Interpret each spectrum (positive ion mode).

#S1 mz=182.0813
91.0546  22 C7H7+ (loss of C2H5NO3) / 95.0495  9 C6H7O+ (loss of C3H5NO2) / 119.0492  36 C8H7O+ (loss of CH5NO2) / 119.0856  5 / 123.0441  47 C7H7O2+ (loss of C2H5NO) / 136.0756  100 C8H10NO+ (loss of CH2O2) / 137.0959  4 / 147.0439  19 C9H7O2+ (loss of H2O + NH3) / 165.0545  31 C9H9O3+ (loss of NH3) / 165.0908  2 / 182.0805  5 precursor
Interpretation: Ion formula C9H12NO3+; adduct and structure open. Class: Carboxylic acids and derivatives. It comes off at 8.3 min.

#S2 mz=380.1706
79.0549  22 C6H7+ / 91.0548  19 C7H7+ / 93.0704  100 C7H9+ / 107.0495  21 C7H7O+ / 135.0806  47 C9H11O+ / 161.0598  22 C10H9O2+ / 179.0703  18 C10H11O3+ / 190.0533  23 / 200.0915  22 C9H14NO4+ / 202.1072  19 C9H16NO4+ / 218.1176  88 C13H16NO2+ / 236.1281  32 C13H18NO3+ / 362.1591  28 / 380.1669  42 precursor
Interpretation: Likely formula C19H25NO7 ([M+H]+, ion C19H26NO7+). It comes off at 8.8 min.

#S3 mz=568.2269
70.0295  16 C3H4NO+ / 70.0658  10 C4H8N+ / 72.0815  100 C4H10N+ / 84.0814  8 C5H10N+ / 86.0970  7 C5H12N+ / 136.0758  36 C8H10NO+ / 145.0609  8 C5H9N2O3+ / 165.0547  18 C9H9O3+ / 173.0560  9 C6H9N2O4+ / 182.0814  17 C9H12NO3+ / 226.1187  6 C10H16N3O3+ / 244.1292  10 C10H18N3O4+ / 251.1026  29 C12H15N2O4+ / 297.1081  63 C13H17N2O6+
Interpretation: Likely formula C24H33N5O11 ([M+H]+, ion C24H34N5O11+). It comes off at 8.8 min.

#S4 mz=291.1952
79.0548  42 C6H7+ / 81.0705  58 C6H9+ / 91.0547  40 C7H7+ / 93.0704  56 C7H9+ / 95.0860  76 C7H11+ / 105.0702  42 C8H9+ / 107.0858  45 C8H11+ / 109.1015  46 C8H13+ / 119.0857  44 C9H11+ / 121.1013  38 C9H13+ / 133.1012  35 C10H13+ / 145.1012  40 C11H13+ / 151.1118  44 C10H15O+ / 275.2003  100
Interpretation: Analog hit: FA 18:2;O3 | [M+H-2H2O]+ | delta -2.0157 | -H2. That gives C18H27O3+. Treat the relationship as a lead only. It comes off at 9.3 min.

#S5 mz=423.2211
120.0810  9 C8H10N+ / 123.0531  4 C4H8N2NaO+ / 151.0478  15 C5H8N2NaO2+ / 152.0319  12 C5H7NNaO3+ / 169.0584  17 C5H10N2NaO3+ / 196.0944  6 C8H15NNaO3+ / 262.1523  2 / 263.1366  2 / 278.1472  4 C12H21N3NaO3+ / 279.1314  22 / 306.1425  3 / 307.1263  18 C13H20N2NaO5+ / 324.1529  79 C13H23N3NaO5+ (loss of C5H9NO) / 423.2215  100 precursor
Interpretation: Ion formula C18H32N4NaO6+; adduct and structure open. It comes off at 8.8 min.

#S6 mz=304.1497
70.0295  11 C3H4NO+ / 70.0659  37 C4H8N+ / 72.0815  18 C4H10N+ / 84.0451  15 C4H6NO+ / 84.0814  31 C5H10N+ / 86.0970  100 C5H12N+ / 110.0717  19 C5H8N3+ / 116.0709  20 C5H10NO2+ / 127.0504  28 C5H7N2O2+ / 132.1021  23 C6H14NO2+ / 145.0972  12 C6H13N2O2+ / 173.0561  10 C6H9N2O4+ / 201.1235  57 C9H17N2O3+ / 229.1180  10 C10H17N2O4+ (loss of C2H5NO2)
Interpretation: Likely formula C12H21N3O6 ([M+H]+, ion C12H22N3O6+). It comes off at 7.2 min.
Possible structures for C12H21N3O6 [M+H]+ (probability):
Gly-Asp-Ile, CCC(C)C(NC(=O)C(CC(=O)O)NC(=O)CN)C(=O)O: 0.11
something else: 0.89

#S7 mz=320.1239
100.0397  21 C4H6NO2+ / 119.0493  45 C8H7O+ / 121.0649  19 C8H9O+ / 134.0601  29 C8H8NO+ / 136.0757  52 C8H10NO+ / 147.0441  18 C9H7O2+ / 152.0705  57 C8H10NO2+ / 152.1067  13 C9H14NO+ / 189.0740  18 / 200.0705  42 C12H10NO2+ / 218.0811  100 C12H12NO3+ / 236.0915  19 C12H14NO4+ (loss of C3H4N2O) / 246.0759  46 C13H12NO4+ (loss of C2H6N2O) / 303.1709  37
Interpretation: Likely formula C15H17N3O5 ([M+H]+, ion C15H18N3O5+). It comes off at 8.4 min.

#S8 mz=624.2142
70.0295  43 C3H4NO+ / 70.0658  37 C4H8N+ / 88.0399  55 C3H6NO2+ / 116.0709  61 C5H10NO2+ / 136.0758  100 C8H10NO+ / 158.0449  31 C6H8NO4+ / 185.0558  61 C7H9N2O4+ / 203.0663  22 C7H11N2O5+ / 231.0611  73 C8H11N2O6+ / 251.1028  22 C12H15N2O4+ / 279.1340  19 C14H19N2O4+ / 346.0880  90 C12H16N3O9+ / 481.1567  37 C20H25N4O10+ / 509.1516  33 C21H25N4O11+
Interpretation: Likely formula C26H33N5O13 ([M+H]+, ion C26H34N5O13+). It comes off at 8.5 min.

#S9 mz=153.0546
79.0549  52 C6H7+ (loss of C2H2O3) / 81.0705  8 C6H9+ (loss of C2O3) / 83.0134  7 C4H3O2+ (loss of C4H6O) / 93.0704  14 / 95.0496  12 C6H7O+ (loss of C2H2O2) / 97.0652  8 C6H9O+ (loss of C2O2) / 107.0495  55 C7H7O+ (loss of CH2O2) / 107.0859  10 / 109.0288  38 C6H5O2+ (loss of C2H4O) / 123.0919  12 / 125.0598  8 C7H9O2+ (loss of CO) / 135.0441  100 C8H7O2+ (loss of H2O) / 135.0916  15 / 153.0544  13 precursor
Interpretation: Ion formula C8H9O3+; adduct and structure open. It comes off at 7.9 min.

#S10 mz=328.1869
70.0658  100 C4H8N+ / 72.0815  17 C4H10N+ / 74.0607  13 C3H8NO+ / 84.0449  10 C4H6NO+ / 84.0813  21 C5H10N+ / 86.0970  59 C5H12N+ / 110.0716  27 C5H8N3+ / 116.0708  64 C5H10NO2+ / 128.1071  16 C7H14NO+ / 171.1128  11 C8H15N2O2+ / 175.1190  14 / 187.1441  34 C9H19N2O2+ / 229.1546  27 C11H21N2O3+ (loss of C4H5NO2) / 284.1868  18
Interpretation: Likely formula C15H25N3O5 ([M+H]+, ion C15H26N3O5+). It comes off at 7.5 min.

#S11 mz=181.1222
79.0548  34 C6H7+ / 81.0704  50 C6H9+ / 83.0497  18 C5H7O+ (loss of C6H10O) / 91.0547  11 C7H7+ (loss of C4H10O2) / 93.0703  53 C7H9+ (loss of C4H8O2) / 95.0859  6 C7H11+ (loss of C4H6O2) / 107.0858  23 C8H11+ (loss of C3H6O2) / 111.0807  23 C7H11O+ (loss of C4H6O) / 119.0857  15 C9H11+ (loss of C2H6O2) / 121.1013  100 C9H13+ (loss of C2H4O2) / 135.1167  34 C10H15+ (loss of CH2O2) / 145.1010  25 C11H13+ (loss of 2 H2O) / 163.1116  33 C11H15O+ (loss of H2O) / 181.1220  24 precursor
Interpretation: Ion formula C11H17O2+; adduct and structure open. It comes off at 9.1 min.

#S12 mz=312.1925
70.0659  9 C4H8N+ / 83.0610  6 C4H7N2+ / 84.0450  7 C4H6NO+ / 84.0814  9 C5H10N+ / 95.0609  9 C5H7N2+ / 110.0717  68 C5H8N3+ / 112.0872  5 C5H10N3+ / 156.0769  15 C6H10N3O2+ / 221.1650  7 / 235.0602  5 / 248.1769  4 C14H22N3O+ (loss of CH2O2 + H2O) / 266.1865  40 C14H24N3O2+ (loss of CH2O2) / 294.1340  5 / 312.1918  100 precursor
Interpretation: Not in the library, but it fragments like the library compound (CCCCCCCCC(=O)NC(Cc1c[nH]cn1)C(=O)O) offset by +15.9949 = +O. Formula C15H25N3O4, [M+H]+. Most simply an extra oxygen (hydroxylated or oxidized form), position undetermined. The link is tentative. It comes off at 7.1 min.

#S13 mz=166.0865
70.0659  3 / 82.0658  2 / 84.0814  3 / 93.0705  2 / 94.0655  2 / 96.0449  4 / 103.0547  7 C8H7+ (loss of CH5NO2) / 120.0451  2 / 120.0811  100 C8H10N+ (loss of CH2O2) / 124.0508  3 / 138.0551  6 C7H8NO2+ (loss of C2H4) / 138.0914  6 C8H12NO+ (loss of CO) / 149.0460  2 / 166.0863  15 precursor
Interpretation: Ion formula C9H12NO2+; adduct and structure open. It comes off at 7.3 min.

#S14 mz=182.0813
84.0813  19 C5H10N+ (loss of C4H2O3) / 110.0604  20 C6H8NO+ (loss of C3H4O2) / 111.0444  41 C6H7O2+ (loss of C3H5NO) / 119.0494  21 C8H7O+ (loss of CH5NO2) / 122.0604  16 C7H8NO+ (loss of C2H4O2) / 123.0444  32 C7H7O2+ (loss of C2H5NO) / 124.0760  17 C7H10NO+ (loss of C2H2O2) / 136.0758  100 C8H10NO+ (loss of CH2O2) / 154.0862  67 C8H12NO2+ (loss of CO) / 164.0705  68 C9H10NO2+ (loss of H2O) / 164.1070  34 / 164.1434  17 / 165.0551  22 C9H9O3+ (loss of NH3) / 182.0805  66 precursor
Interpretation: Likely formula C9H11NO3 ([M+H]+, ion C9H12NO3+). It comes off at 7.2 min.
Possible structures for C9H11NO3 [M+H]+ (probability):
Tyrosine, NC(Cc1ccc(O)cc1)C(=O)O: 0.06
2-[(2-hydroxyphenyl)methylamino]acetic acid, O=C(O)CNCc1ccccc1O: 0.05
something else: 0.89

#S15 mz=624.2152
70.0294  35 C3H4NO+ / 70.0658  35 C4H8N+ / 88.0399  53 C3H6NO2+ / 116.0709  59 C5H10NO2+ / 136.0758  100 C8H10NO+ / 158.0449  28 C6H8NO4+ / 185.0558  53 C7H9N2O4+ / 203.0664  22 C7H11N2O5+ / 231.0612  70 C8H11N2O6+ / 251.1025  18 C12H15N2O4+ / 279.1340  19 C14H19N2O4+ / 346.0880  87 C12H16N3O9+ / 481.1563  33 C20H25N4O10+ / 509.1513  28 C21H25N4O11+
Interpretation: Likely formula C26H33N5O13 ([M+H]+, ion C26H34N5O13+). It comes off at 8.4 min.

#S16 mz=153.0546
79.0548  17 C6H7+ (loss of C2H2O3) / 81.0704  4 C6H9+ (loss of C2O3) / 83.0497  14 C5H7O+ (loss of C3H2O2) / 91.0547  5 C7H7+ (loss of CH2O3) / 93.0703  27 / 95.0496  4 C6H7O+ (loss of C2H2O2) / 97.0652  8 C6H9O+ (loss of C2O2) / 107.0495  6 C7H7O+ (loss of CH2O2) / 107.0859  20 / 111.0444  4 C6H7O2+ (loss of C2H2O) / 111.0807  9 / 135.0805  11 / 135.1168  5 / 153.0546  100 precursor
Interpretation: Ion formula C8H9O3+; adduct and structure open. It comes off at 8.9 min.

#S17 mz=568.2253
70.0294  15 C3H4NO+ / 70.0658  8 C4H8N+ / 72.0815  100 C4H10N+ / 86.0970  7 C5H12N+ / 136.0758  37 C8H10NO+ / 145.0607  7 C5H9N2O3+ / 165.0546  17 C9H9O3+ / 173.0558  10 C6H9N2O4+ / 182.0813  18 C9H12NO3+ / 244.1293  13 C10H18N3O4+ / 251.1026  32 C12H15N2O4+ / 272.1241  8 C11H18N3O5+ / 297.1081  72 C13H17N2O6+ / 396.1770  7 C18H26N3O7+
Interpretation: Likely formula C24H33N5O11 ([M+H]+, ion C24H34N5O11+). It comes off at 8.9 min.

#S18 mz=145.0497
71.0499  27 C4H7O+ (loss of C2H2O3) / 81.0342  14 C5H5O+ (loss of CH2O2 + H2O) / 83.0134  7 C4H3O2+ (loss of C2H6O2) / 85.0290  19 C4H5O2+ (loss of C2H4O2) / 85.0483  4 / 86.0687  3 / 87.0083  3 / 97.0289  6 C5H5O2+ (loss of CH4O2) / 99.0445  100 C5H7O2+ (loss of CH2O2) / 101.0238  3 / 121.9664  7 / 122.0195  13 / 127.0392  25 C6H7O3+ (loss of H2O) / 145.0496  23 precursor
Interpretation: Ion formula C6H9O4+; adduct and structure open. It comes off at 7.2 min.

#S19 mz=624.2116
70.0294  36 C3H4NO+ / 70.0658  36 C4H8N+ / 72.0815  68 C4H10N+ / 84.0450  30 C4H6NO+ / 88.0399  63 C3H6NO2+ / 116.0710  64 C5H10NO2+ / 136.0758  100 C8H10NO+ / 158.0449  22 C6H8NO4+ / 185.0558  52 C7H9N2O4+ / 231.0612  58 C8H11N2O6+ / 279.1339  26 C14H19N2O4+ / 346.0881  78 C12H16N3O9+ / 481.1564  37 C20H25N4O10+ / 509.1512  32 C21H25N4O11+
Interpretation: Likely formula C26H33N5O13 ([M+H]+, ion C26H34N5O13+). It comes off at 8.6 min.

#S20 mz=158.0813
70.0658  13 C4H8N+ (loss of C3H4O3) / 88.0762  100 C4H10NO+ (loss of C3H2O2) / 100.0396  12 C4H6NO2+ (loss of C3H6O) / 112.0759  3 / 130.0863  5 C6H12NO2+ (loss of CO)
Interpretation: Ion formula C7H12NO3+; adduct and structure open. Class: Carboxylic acids and derivatives. It comes off at 8.2 min.

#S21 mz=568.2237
70.0294  16 C3H4NO+ / 72.0814  100 C4H10N+ / 136.0757  36 C8H10NO+ / 145.0607  9 C5H9N2O3+ / 165.0546  19 C9H9O3+ / 173.0557  10 C6H9N2O4+ / 182.0812  19 C9H12NO3+ / 226.1186  6 C10H16N3O3+ / 227.1017  6 / 244.1291  12 C10H18N3O4+ / 251.1025  33 C12H15N2O4+ / 272.1240  8 C11H18N3O5+ / 297.1079  69 C13H17N2O6+ / 396.1765  7 C18H26N3O7+
Interpretation: Likely formula C24H33N5O11 ([M+H]+, ion C24H34N5O11+). It comes off at 8.6 min.

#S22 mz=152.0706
79.0548  33 C6H7+ (loss of C2H3NO2) / 81.0704  5 C6H9+ (loss of C2HNO2) / 91.0547  3 / 95.0496  5 C6H7O+ (loss of C2H3NO) / 96.0448  6 C5H6NO+ (loss of C3H4O) / 107.0495  100 C7H7O+ (loss of CH3NO) / 107.0858  2 / 109.0650  5 C7H9O+ (loss of HNCO) / 110.0603  8 C6H8NO+ (loss of C2H2O) / 135.0441  55 C8H7O2+ (loss of NH3) / 152.0705  19 precursor
Interpretation: Ion formula C8H10NO2+; adduct and structure open. It comes off at 8.8 min.

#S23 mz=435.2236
86.0970  8 C5H12N+ / 87.0558  30 C3H7N2O+ / 110.0240  6 C5H4NO2+ / 120.0810  100 C8H10N+ / 132.1020  3 / 141.1022  4 C7H13N2O+ / 162.0913  50 C10H12NO+ / 166.0863  17 C9H12NO2+ / 190.0862  23 C11H12NO2+ / 200.1393  8 C9H18N3O2+ / 212.0917  18 C10H14NO4+ / 229.1182  16 C10H17N2O4+ / 246.1447  13 C10H20N3O4+ / 304.1289  6 C15H18N3O4+
Interpretation: Likely formula C21H30N4O6 ([M+H]+, ion C21H31N4O6+). Class: Polypeptides. It comes off at 9.3 min.

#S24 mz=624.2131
70.0294  36 C3H4NO+ / 70.0658  36 C4H8N+ / 72.0814  37 C4H10N+ / 88.0398  56 C3H6NO2+ / 116.0709  60 C5H10NO2+ / 136.0757  100 C8H10NO+ / 158.0448  28 C6H8NO4+ / 185.0557  63 C7H9N2O4+ / 203.0664  22 C7H11N2O5+ / 231.0611  67 C8H11N2O6+ / 251.1026  19 C12H15N2O4+ / 346.0879  90 C12H16N3O9+ / 481.1566  37 C20H25N4O10+ / 509.1516  32 C21H25N4O11+
Interpretation: Likely formula C26H33N5O13 ([M+H]+, ion C26H34N5O13+). It comes off at 8.5 min.

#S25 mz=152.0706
91.0547  3 C7H7+ (loss of CH3NO2) / 92.0500  1 / 93.0578  36 C6H7N+• / 96.0449  14 C5H6NO+ (loss of C3H4O) / 103.0182  2 / 107.0495  1 / 110.0604  1 C6H8NO+ (loss of C2H2O) / 111.0444  1 / 120.0446  7 C7H6NO+ (loss of CH4O) / 135.0441  2 C8H7O2+ (loss of NH3) / 152.0706  100 precursor
Interpretation: Ion formula C8H10NO2+; adduct and structure open. Class: Benzene and substituted derivatives. It comes off at 9.2 min.

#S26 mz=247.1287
70.0294  28 C3H4NO+ / 74.0243  23 C2H4NO2+ / 86.0970  100 C5H12N+ / 88.0398  4 C3H6NO2+ / 132.1020  31 C6H14NO2+ / 155.1178  8 C8H15N2O+ (loss of C2H4O4) / 184.0967  3 / 201.1233  56 C9H17N2O3+ (loss of CH2O2) / 229.1182  3 / 247.1287  17 precursor
Interpretation: Likely formula C10H18N2O5 ([M+H]+, ion C10H19N2O5+). It comes off at 7.6 min.
Possible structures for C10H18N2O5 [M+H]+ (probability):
beta-Aspartylleucine, CC(C)CC(NC(=O)CC(N)C(=O)O)C(=O)O: 0.37
Asp-Ile, CCC(C)C(NC(=O)C(N)CC(=O)O)C(=O)O: 0.03
something else: 0.60

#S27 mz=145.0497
71.0499  27 C4H7O+ (loss of C2H2O3) / 81.0341  16 C5H5O+ (loss of CH2O2 + H2O) / 83.0133  9 C4H3O2+ (loss of C2H6O2) / 85.0290  23 C4H5O2+ (loss of C2H4O2) / 91.0548  8 / 97.0289  11 C5H5O2+ (loss of CH4O2) / 99.0445  100 C5H7O2+ (loss of CH2O2) / 105.0703  9 / 115.0544  8 / 117.0701  35 / 121.9664  51 / 122.0195  20 / 127.0392  28 C6H7O3+ (loss of H2O) / 145.0496  29 precursor
Interpretation: Ion formula C6H9O4+; adduct and structure open. It comes off at 8.2 min.

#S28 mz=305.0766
116.0497  44 C8H6N+ / 144.0443  51 C9H6NO+ / 170.0600  10 C11H8NO+ / 172.0392  100 C10H6NO2+ / 173.0709  6 C10H9N2O+ / 187.0866  21 C11H11N2O+ / 189.0658  11 C10H9N2O2+ / 190.0498  52 C10H8NO3+ / 199.0501  13 C11H7N2O2+ / 202.0862  5 C12H12NO2+ / 215.0814  23 C12H11N2O2+ (loss of C2H2O4) / 241.0605  8 C13H9N2O3+ (loss of CH2O2 + H2O) / 287.0659  8 C14H11N2O5+ (loss of H2O) / 305.0765  90 precursor
Interpretation: Ion formula C14H13N2O6+; adduct and structure open. Class: Carboxylic acids and derivatives. It comes off at 9.3 min.

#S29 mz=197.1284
70.0658  3 C4H8N+ / 81.0704  3 C6H9+ / 93.0703  3 C7H9+ / 95.0860  6 C7H11+ / 99.0557  6 C4H7N2O+ (loss of C6H10O) / 109.1015  8 C8H13+ (loss of C2H4N2O2) / 111.0556  4 C5H7N2O+ (loss of C5H10O) / 119.0858  4 C9H11+ (loss of CH6N2O2) / 121.0286  12 / 136.1121  9 C9H14N+ (loss of CH3NO2) / 137.0961  7 C9H13O+ (loss of CH4N2O) / 154.1226  4 C9H16NO+ (loss of HNCO) / 179.1180  37 C10H15N2O+ (loss of H2O) / 197.1285  100 precursor
Interpretation: Ion formula C10H17N2O2+; adduct and structure open. May be an in-source fragment. It comes off at 8.6 min.

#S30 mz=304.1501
70.0294  25 C3H4NO+ / 70.0658  18 C4H8N+ / 84.0813  19 C5H10N+ / 86.0970  100 C5H12N+ / 87.1002  58 / 127.0503  18 C5H7N2O2+ / 132.1020  33 C6H14NO2+ / 133.1056  31 / 143.1179  15 C7H15N2O+ / 144.1217  20 / 145.0608  20 C5H9N2O3+ / 146.0648  13 / 173.0559  14 C6H9N2O4+ / 241.1374  37
Interpretation: Likely formula C12H21N3O6 ([M+H]+, ion C12H22N3O6+). It comes off at 7.5 min.

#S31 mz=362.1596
120.0811  54 C8H10N+ / 152.0341  16 C7H6NO3+ / 170.0448  100 C7H8NO4+ / 188.0705  16 C11H10NO2+ / 195.0993  22 / 218.1176  18 C13H16NO2+ / 219.1208  16 / 220.1223  18 / 222.0763  28 C11H12NO4+ / 230.1175  20 C14H16NO2+ / 248.1282  78 C14H18NO3+ / 250.0708  14 C12H12NO5+ / 328.1539  15 / 346.2013  18
Interpretation: Ion formula C19H24NO6+; adduct and structure open. It comes off at 9.6 min.

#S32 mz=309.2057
79.0549  55 C6H7+ / 81.0705  97 C6H9+ / 91.0547  53 C7H7+ / 93.0704  82 C7H9+ / 95.0860  100 C7H11+ / 105.0703  55 C8H9+ / 107.0859  63 C8H11+ / 109.1015  58 C8H13+ / 119.0858  59 C9H11+ / 121.1014  62 C9H13+ / 133.1013  56 C10H13+ / 145.1013  62 C11H13+ / 275.1989  91 / 293.2081  63
Interpretation: Ion formula C18H29O4+; adduct and structure open. It comes off at 9.6 min.

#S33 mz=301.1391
70.0658  52 C4H8N+ / 81.0705  5 C6H9+ / 84.0814  9 C5H10N+ / 86.0970  14 C5H12N+ / 90.0191  7 C2H4NO3+ / 95.0860  5 C7H11+ / 96.0449  6 C5H6NO+ / 116.0709  100 C5H10NO2+ / 138.0549  7 C7H8NO2+ / 140.1071  7 C8H14NO+ / 142.0499  5 C6H8NO3+ / 158.0813  9 C7H12NO3+ / 166.0863  5 C9H12NO2+ / 301.1372  5 precursor
Interpretation: Likely formula C13H20N2O6 ([M+H]+, ion C13H21N2O6+). Class: Carboxylic acids and derivatives. It comes off at 9.2 min.
Possible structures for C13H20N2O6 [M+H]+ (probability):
CCC(C)C(NC(=O)C(=O)O)C(=O)N1CCCC1C(=O)O (in silico): 0.07
CC(C)CC(NC(=O)C(=O)O)C(=O)N1CCCC1C(=O)O (in silico): 0.04
something else: 0.89

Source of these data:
Organism or sample type: Streptomyces pratensis
Instrument: Q Exactive
Medium: SY
Genotype: wild type
Extract: PBS
Study: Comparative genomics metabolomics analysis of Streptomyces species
